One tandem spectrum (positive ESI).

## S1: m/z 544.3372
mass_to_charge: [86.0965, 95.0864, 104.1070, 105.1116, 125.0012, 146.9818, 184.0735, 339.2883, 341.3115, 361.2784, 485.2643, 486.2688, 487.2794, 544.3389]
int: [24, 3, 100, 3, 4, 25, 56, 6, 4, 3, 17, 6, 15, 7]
ion: ["C5H12N+", "C7H11+", "C5H14NO+", null, null, "C2H5NaO4P+", null, null, null, null, "C23H43NaO7P+ (loss of C3H9N)", null, null, "precursor"]
Annotation: Level 3: C26H52NO7P | [M+Na]+ | LPC 18:1 or isomer. (lysophosphatidylcholine). RT 287 s.

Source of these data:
Source: Mus musculus
Mass spectrometer: Q-Exactive
Preparation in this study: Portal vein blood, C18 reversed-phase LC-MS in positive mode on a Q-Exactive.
Medium: high-fat diet
Treatment: air (control)
Method: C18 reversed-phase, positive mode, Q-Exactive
Genotype: LDLR knockout
Material: portal vein blood
Latitude and longitude as deposited: 32.84 N, 117.26 W
Time: 8 weeks
Data set: Mouse Blood Metabolites
Repository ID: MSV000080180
